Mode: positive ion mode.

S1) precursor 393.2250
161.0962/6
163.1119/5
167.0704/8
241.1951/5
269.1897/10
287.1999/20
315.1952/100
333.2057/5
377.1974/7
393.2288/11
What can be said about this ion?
Tentative composition C22H33O6+. Likely class: Prenol lipids. Confidence 0.61. RT = 4.3 min.
Fragment ions: 393.2288 C22H33O6+ precursor; 377.1974 C21H29O6+ (CH4 lost); 333.2057 C20H29O4+ (C2H4O2 lost); 315.1952 C20H27O3+ (C2H6O3 lost); 287.1999 C19H27O2+; 269.1897 C19H25O+; 241.1951 C18H25+; 167.0704 C9H11O3+; 163.1119 C11H15O+; 161.0962 C11H13O+

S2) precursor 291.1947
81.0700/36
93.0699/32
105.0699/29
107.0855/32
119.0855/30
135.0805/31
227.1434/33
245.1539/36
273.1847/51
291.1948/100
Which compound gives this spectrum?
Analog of 8-[3-oxo-2-[(E)-pent-2-enyl]cyclopenten-1-yl]octanoic acid (CCC=CCC1=C(CCCCCCCC(=O)O)CCC1=O); mass difference -2.0157, -H2. That gives C18H26O3 ([M+H]+). The formula is firmer than the structure. RT = 4.2 min.
Fragment ions: 291.1948 C18H27O3+ precursor; 273.1847 C18H25O2+ (H2O lost); 135.0805 C9H11O+; 119.0855 C9H11+; 107.0855 C8H11+; 105.0699 C8H9+; 93.0699 C7H9+; 81.0700 C6H9+

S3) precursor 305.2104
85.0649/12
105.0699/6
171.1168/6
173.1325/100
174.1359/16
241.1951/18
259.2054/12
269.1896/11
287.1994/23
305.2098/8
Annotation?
Ion formula C19H29O3+; adduct and structure open. Confidence 1.00. RT = 4.3 min.
Fragment ions: 305.2098 C19H29O3+ precursor; 287.1994 C19H27O2+ (H2O lost); 269.1896 C19H25O+ (2 H2O lost); 259.2054 C18H27O+ (CH2O2 lost); 241.1951 C18H25+ (CH2O2 + H2O lost); 173.1325 C13H17+; 171.1168 C13H15+; 105.0699 C8H9+; 85.0649 C5H9O+

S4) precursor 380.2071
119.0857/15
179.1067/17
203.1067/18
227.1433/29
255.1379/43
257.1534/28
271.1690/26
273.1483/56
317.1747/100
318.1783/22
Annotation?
C20H30NO6+; most likely C20H26O6 as [M+NH4]+. No structure assigned. Confidence 0.91. RT = 4.2 min.
Fragment ions: 317.1747 C19H25O4+ (CH5NO2 lost); 273.1483 C17H21O3+; 271.1690 C18H23O2+; 257.1534 C17H21O2+; 255.1379 C17H19O2+; 227.1433 C16H19O+; 203.1067 C13H15O2+; 179.1067 C11H15O2+; 119.0857 C9H11+

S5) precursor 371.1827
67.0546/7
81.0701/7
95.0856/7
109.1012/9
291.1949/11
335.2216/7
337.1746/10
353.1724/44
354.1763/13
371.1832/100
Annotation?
C20H28NaO5+; most likely C20H28O5 as [M+Na]+. No structure assigned. Confidence 0.97. RT = 4.2 min.
Ranked candidates for C20H28O5 [M+Na]+: CC1=CCCC2(C)OC2CCC(C)(OO)C=C2OC(=O)C(C)=C2CC1, p=7%; CC1=CC(OO)CC(C)=CC2OC(=O)C(C)=C2CCC2(C)OC2CC1, p=3%; other, p=90%
Fragment ions: 371.1832 C20H28NaO5+ precursor; 353.1724 C20H26NaO4+ (H2O lost); 291.1949 C18H27O3+ (C2HNaO2 lost); 109.1012 C8H13+; 95.0856 C7H11+; 81.0701 C6H9+; 67.0546 C5H7+

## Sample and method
Species: Mus musculus
Acquired on: Q Exactive
Preparation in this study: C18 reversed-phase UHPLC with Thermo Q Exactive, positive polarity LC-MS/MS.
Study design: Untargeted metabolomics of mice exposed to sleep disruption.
Run details: treatment: sleep disruption (group not specified); strain: C57BL/6N; method: C18 reversed-phase UHPLC, positive mode, Q Exactive
Data set: ONR MouseStudy
MassIVE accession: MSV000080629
